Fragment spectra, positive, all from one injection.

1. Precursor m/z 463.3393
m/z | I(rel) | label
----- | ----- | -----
55.0548 | 12 | C4H7+
67.0547 | 61 | C5H7+
69.0702 | 17 | C5H9+
79.0545 | 15 | C6H7+
81.0702 | 35 | C6H9+
83.0858 | 20 | C6H11+
91.0544 | 11 | C7H7+
93.0699 | 20 | C7H9+
95.0857 | 47 | C7H11+
97.1011 | 10 | C7H13+
107.0853 | 18 | C8H11+
109.1011 | 100 | C8H13+
119.0852 | 12 | C9H11+
121.1007 | 12 | C9H13+
123.1165 | 10 | C9H15+
135.1165 | 15 | C10H15+
173.1167 | 16 | C9H17O3+
463.3381 | 13 | precursor
Annotation: The ion is C28H47O5+. Retention time: 25.1 min.

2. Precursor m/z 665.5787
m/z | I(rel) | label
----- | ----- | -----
70.0655 | 30 | C4H8N+
83.0857 | 2 | 
115.0863 | 100 | C5H11N2O+
116.0703 | 8 | C5H10NO2+
133.0966 | 4 | 
141.0652 | 2 | 
159.0757 | 3 | 
237.2203 | 5 | C16H29O+
333.2884 | 11 | C21H37N2O+
351.2988 | 22 | C21H39N2O2+
352.2829 | 12 | C21H38NO3+
369.3094 | 11 | C21H41N2O3+
387.3189 | 2 | 
411.3564 | 4 | 
Annotation: Ion C40H77N2O5+, likely [M+H]+ of C40H76N2O5; structure open. Retention time: 25.1 min.
Candidates for C40H76N2O5 [M+H]+, with the chance of each: CCCCCCCCCCCCCC(CC(=O)NC(CCCN)C(=O)O)OC(=O)CCCCCCCCCC1CC1CCCCCC: 0.47 | CCCCCCCCCC=CCCCCCCCC(=O)OC(CCCCCCCC)CCCCCCC(=O)NC(CCCN)C(=O)O: 0.12 | CCCCCCC=CCCCCCCCC(=O)OC(CCCCCCCCCC)CCCCCCCC(=O)NC(CCCN)C(=O)O: 0.03 | other: 0.38

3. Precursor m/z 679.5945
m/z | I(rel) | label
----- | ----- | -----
70.0655 | 32 | C4H8N+
84.0809 | 3 | 
115.0864 | 100 | C5H11N2O+
116.0704 | 8 | C5H10NO2+
129.1018 | 13 | C6H13N2O+
133.0967 | 5 | C5H13N2O2+
141.0652 | 3 | 
159.0760 | 3 | 
265.2517 | 4 | 
347.3037 | 2 | 
361.3196 | 9 | C23H41N2O+
365.3153 | 4 | 
379.3300 | 17 | C23H43N2O2+
380.3144 | 10 | C23H42NO3+
383.3253 | 6 | C22H43N2O3+
397.3408 | 13 | C23H45N2O3+
401.3357 | 3 | 
679.5958 | 5 | precursor
Annotation: Ion C41H79N2O5+, likely [M+H]+ of C41H78N2O5; structure open. Class: Carboxylic acids and derivatives. Retention time: 25.0 min.
Candidates for C41H78N2O5 [M+H]+, with the chance of each: CCCCCCCCC=CCCCCCCCC(=O)OC(CCCCCCCCCCCCCCC)CC(=O)NC(CCCN)C(=O)O (in silico): 0.13 | CCCCCCCCC=CCCCCCCCC(=O)OC(CCCCCCCCC)CCCCCCCC(=O)NC(CCCN)C(=O)O: 0.06 | CCCCCCCCC=CCCCCCCCC(=O)OC(CCCCCC)CCCCCCCCCCC(=O)NC(CCCN)C(=O)O (in silico): 0.03 | other: 0.78

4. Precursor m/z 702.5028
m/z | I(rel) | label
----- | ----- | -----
58.0657 | 17 | C3H8N+
67.0547 | 7 | C5H7+
69.0703 | 10 | C5H9+
81.0701 | 15 | C6H9+
83.0858 | 11 | C6H11+
95.0856 | 10 | C7H11+
97.1012 | 9 | C7H13+
109.1010 | 6 | C8H13+
111.1167 | 6 | C8H15+
121.1010 | 10 | C9H13+
123.1164 | 6 | C9H15+
135.1163 | 10 | C10H15+
137.1317 | 5 | C10H17+
149.1317 | 5 | C11H17+
184.0726 | 100 | C5H15NO4P+
219.2100 | 4 | C16H27+
237.2203 | 15 | C16H29O+
547.4698 | 48 | C35H63O4+
Annotation: phosphatidylcholine; PC 30:2; C38H72NO8P; [M+H]+. Retention time: 25.1 min.

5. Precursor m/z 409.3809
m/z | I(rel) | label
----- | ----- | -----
66.9806 | 32 | 
69.0702 | 32 | C5H9+
81.0702 | 53 | C6H9+
95.0856 | 82 | C7H11+
107.0855 | 31 | C8H11+
109.1011 | 100 | C8H13+
121.1011 | 43 | C9H13+
123.1164 | 43 | C9H15+
133.1013 | 19 | C10H13+
135.1166 | 47 | C10H15+
137.1317 | 14 | C10H17+
149.1320 | 73 | C11H17+
163.1469 | 32 | C12H19+
189.1634 | 24 | C14H21+
191.1778 | 51 | 
203.1789 | 53 | C15H23+
205.1946 | 41 | C15H25+
217.1941 | 32 | C16H25+
Annotation: The ion is C30H49+. Retention time: 25.1 min.

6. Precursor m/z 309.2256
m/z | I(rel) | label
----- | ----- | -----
55.0547 | 3 | 
57.0341 | 15 | C3H5O+
57.0704 | 4 | 
59.0497 | 100 | C3H7O+
67.0546 | 11 | C5H7+
67.8974 | 3 | 
69.0703 | 8 | C5H9+
81.0701 | 18 | C6H9+
83.0858 | 9 | C6H11+
91.0543 | 2 | 
93.0699 | 3 | 
95.0857 | 17 | C7H11+
97.0651 | 3 | 
109.1012 | 13 | C8H13+
117.0906 | 13 | C6H13O2+
121.1012 | 4 | 
123.1167 | 3 | 
155.0103 | 3 | 
Annotation: Ion C15H33O6+, likely [M+H]+ of C15H32O6; structure open. Retention time: 25.1 min.

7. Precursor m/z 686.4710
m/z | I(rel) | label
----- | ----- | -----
67.0546 | 17 | C5H7+
69.0702 | 16 | C5H9+
81.0701 | 27 | C6H9+
83.0857 | 18 | C6H11+
93.0700 | 11 | C7H9+
95.0856 | 31 | C7H11+
97.1011 | 13 | C7H13+
109.1011 | 21 | C8H13+
119.0853 | 8 | C9H11+
121.1009 | 19 | C9H13+
123.1166 | 12 | C9H15+
133.1007 | 11 | C10H13+
135.1163 | 19 | C10H15+
149.1318 | 8 | C11H17+
184.0726 | 41 | C5H15NO4P+
237.2202 | 15 | C16H29O+
278.2468 | 7 | C18H32NO+
545.4544 | 100 | C35H61O4+
Annotation: The ion is C37H69NO8P+. Retention time: 25.1 min.

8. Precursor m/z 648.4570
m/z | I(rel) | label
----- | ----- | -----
57.0704 | 6 | C4H9+
67.0546 | 4 | C5H7+
69.0703 | 7 | C5H9+
71.0859 | 6 | C5H11+
81.0700 | 8 | C6H9+
83.0857 | 9 | C6H11+
85.1013 | 5 | C6H13+
95.0856 | 11 | C7H11+
97.1012 | 8 | C7H13+
109.1010 | 12 | C8H13+
110.0711 | 7 | 
111.1166 | 5 | C8H15+
115.0865 | 4 | 
121.1008 | 7 | C9H13+
123.1164 | 7 | C9H15+
135.1164 | 7 | C10H15+
184.0726 | 100 | C5H15NO4P+
507.4389 | 51 | C32H59O4+
Annotation: The ion is C34H67NO8P+. Retention time: 25.1 min.

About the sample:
Organism: Olleya marilimosa
MS platform: Q Exactive Plus
Preparation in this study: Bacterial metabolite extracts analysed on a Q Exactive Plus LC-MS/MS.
Setting: Wadden Sea isolate
Material: bacterial metabolite extract
Project: microbeMASST submission MPI Bremen
